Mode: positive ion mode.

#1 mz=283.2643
strong (>30%): 149.1327 [C11H17+] 135.1169 [C10H15+] 121.1011 [C9H13+] 107.0852 [C8H11+] 97.1007 [C7H13+] 97.0645 [C6H9O+] 95.0849 [C7H11+] 93.0694 [C7H9+] 83.0849 [C6H11+] 81.0692 [C6H9+]
Interpretation: Composition C18H35O2+; not identified further. Likely class: Fatty Acyls. Estimated probability 1.00. RT 6.0 min.

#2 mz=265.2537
strong (>30%): 149.1328 [C11H17+] 135.1169 [C10H15+] 121.1012 [C9H13+] 109.1007 [C8H13+] 107.0850 [C8H11+] 95.0853 [C7H11+] 93.0691 [C7H9+] 83.0846 81.0690 [C6H9+] 79.0536 [C6H7+]
Interpretation: Composition C18H33O+; not identified further. Estimated probability 1.00. RT 6.0 min.

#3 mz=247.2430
strong (>30%): 163.1493 149.1327 [C11H17+ (C7H14 lost)] 135.1170 [C10H15+] 121.1009 [C9H13+] 109.1012 [C8H13+] 107.0850 [C8H11+] 95.0843 93.0696 [C7H9+] 81.0691 [C6H9+] 79.0534 [C6H7+]
Interpretation: Composition C18H31+; not identified further. Estimated probability 1.00. RT 6.0 min.

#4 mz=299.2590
strong (>30%): 141.1273 [C9H17O+] 123.1168 [C9H15+] 109.1009 [C8H13+] 107.0854 [C8H11+] 95.0853 [C7H11+] 81.0695 [C6H9+]
medium (5-30%): 253.2512 [C17H33O+ (CH2O2 lost)] 169.1591 [C11H21O+] 147.1185 71.0845
Interpretation: Composition C18H35O3+; not identified further. Estimated probability 1.00. RT 6.1 min.

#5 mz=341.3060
strong (>30%): 135.1167 [C10H15+] 133.1015 [C10H13+] 121.1014 [C9H13+] 109.1009 [C8H13+] 107.0855 [C8H11+] 105.0697 [C8H9+] 95.0852 [C7H11+] 93.0690 [C7H9+] 81.0694 [C6H9+] 79.0536 [C6H7+]
Interpretation: Composition C21H41O3+; not identified further. Estimated probability 0.99. RT 6.2 min.

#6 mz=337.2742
strong (>30%): 268.3025 133.1016 [C10H13+] 121.1002 113.0590 [C6H9O2+] 109.1004 [C8H13+] 107.0851 [C8H11+] 95.0852 [C7H11+] 93.0687 81.0698 [C6H9+] 79.0539 [C6H7+]
Interpretation: Composition C21H37O3+; not identified further. Estimated probability 0.99. RT 6.3 min.
Possible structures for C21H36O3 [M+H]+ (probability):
- Pregnanetriol, CC(O)C1(O)CCC2C3CCC4CC(O)CCC4(C)C3CCC21C (0.36)
- COC1(OC)CCC2(C)C(CCC3C2CCC2(C)CCCC32O)C1 (0.03)
- CC12CC(CO)C(O)CC1CCC1C2CCC2(C)C1CCC2(C)O (0.03)
- something else (0.58)

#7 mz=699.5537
strong (>30%): 361.2724
medium (5-30%): 363.2857 [C21H40NaO3+] 362.2760 360.2604 359.2567
Interpretation: Composition C42H76NaO6+; not identified further. Estimated probability 0.99. RT 6.3 min.

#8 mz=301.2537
strong (>30%): 95.0488 [C6H7O+] 81.0690 [C6H9+] 81.0332 [C5H5O+] 79.0544 [C6H7+]
medium (5-30%): 131.0873 107.0873 107.0474 105.0709 [C8H9+] 95.0846 91.0539 [C7H7+]
Interpretation: Composition C21H33O+; not identified further. Estimated probability 0.99. RT 6.5 min.
Possible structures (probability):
- 2-[(1E,8Z,11Z)-heptadeca-1,8,11-trienyl]furan, CCCCCC=CCC=CCCCCCC=Cc1ccco1 as [M+H]+ (0.44)
- 1,4-Epoxy-16-hydroxyheneicos-1,3,12,14-tetraene, CCCCCC(O)C=CC=CCCCCCCCc1ccco1 as [M+H-H2O]+ (0.09)
- something else (0.47)

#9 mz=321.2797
strong (>30%): 121.1008 [C9H13+] 119.0850 [C9H11+] 113.0595 [C6H9O2+] 105.0697 [C8H9+] 95.0845 93.0698 [C7H9+] 91.0537 [C7H7+] 87.0432 [C4H7O2+] 81.0694 [C6H9+] 79.0536 [C6H7+]
Interpretation: Composition C21H37O2+; not identified further. Estimated probability 1.00. RT 6.6 min.

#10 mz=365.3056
strong (>30%): 135.1155 133.1000 121.1015 [C9H13+] 109.1006 [C8H13+] 95.0854 [C7H11+] 93.0697 [C7H9+] 81.0690 [C6H9+] 79.0536 [C6H7+]
medium (5-30%): 105.0691 [C8H9+] 91.0528
Interpretation: Composition C23H41O3+; not identified further. Estimated probability 1.00. RT 6.6 min.

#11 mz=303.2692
strong (>30%): 145.1013 [C11H13+] 131.0856 [C10H11+] 107.0852 [C8H11+] 95.0852 [C7H11+] 95.0488 [C6H7O+] 93.0694 [C7H9+] 91.0532 81.0685 81.0331 [C5H5O+] 79.0536 [C6H7+]
Interpretation: Composition C21H35O+; not identified further. Estimated probability 1.00. RT 6.7 min.
Possible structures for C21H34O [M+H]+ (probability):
- 2-[(8Z,11Z)-heptadeca-8,11-dienyl]furan, CCCCCC=CCC=CCCCCCCCc1ccco1 (0.11)
- something else (0.89)

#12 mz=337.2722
strong (>30%): 337.2721 [C19H38NaO3+ precursor] 277.2527 [C19H33O+ (H5NaO2 lost)] 95.0489 [C6H7O+]
medium (5-30%): 278.2582 107.0827 96.0519 95.0846 [C7H11+] 81.0677 79.0553 67.0553
Interpretation: Likely formula C19H38O3 ([M+Na]+, ion C19H38NaO3+). Likely class: Fatty Acyls. This ion alone may not settle the call. Estimated probability 0.92. RT 6.7 min.

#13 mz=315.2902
strong (>30%): 247.2420 [C18H31+ (CH8O3 lost)] 149.1335 [C11H17+] 135.1170 [C10H15+] 121.1009 [C9H13+] 107.0854 [C8H11+] 97.1006 [C7H13+] 97.0636 95.0851 [C7H11+] 93.0698 [C7H9+] 83.0848 [C6H11+]
Interpretation: Likely formula C19H38O3 ([M+H]+, ion C19H39O3+). Likely class: Fatty Acyls. Estimated probability 0.98. RT 6.7 min.

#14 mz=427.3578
strong (>30%): 165.0918 [C10H13O2+]
medium (5-30%): 205.1230 [C13H17O2+] 201.1643 [C15H21+] 191.1079 [C12H15O2+] 177.1634 [C13H21+] 177.0927 175.1109 [C12H15O+] 166.0946 163.1111 [C11H15O+] 149.0972 [C10H13O+]
Interpretation: Composition C29H47O2+; not identified further. Likely class: Prenol lipids. Estimated probability 0.97. RT 6.8 min.

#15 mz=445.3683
strong (>30%): 165.0916 [C10H13O2+]
medium (5-30%): 443.3372 385.2677 377.2667 219.1387 [C14H19O2+] 205.1224 [C13H17O2+] 177.0903 [C11H13O2+] 175.1125 [C12H15O+] 166.0964 149.0969 [C10H13O+]
Interpretation: Composition C29H49O3+; not identified further. Likely class: Prenol lipids. Estimated probability 1.00. RT 6.8 min.
Possible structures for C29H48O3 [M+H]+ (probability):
- Cc1c(C)c2c(c(C)c1O)CC(=O)C(C)(CCCC(C)CCCC(C)CCCC(C)C)O2 (0.07)
- Cc1c(C)c2c(c(C)c1O)CCC(C)(CCCC(C)CCCC(C)CCCC(C)C=O)O2 (in silico) (0.05)
- something else (0.88)

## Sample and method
Sample origin: Homo sapiens
MS platform: maXis
Method: positive polarity, maXis Q-TOF
Material: homogenized human fecal material
Dataset: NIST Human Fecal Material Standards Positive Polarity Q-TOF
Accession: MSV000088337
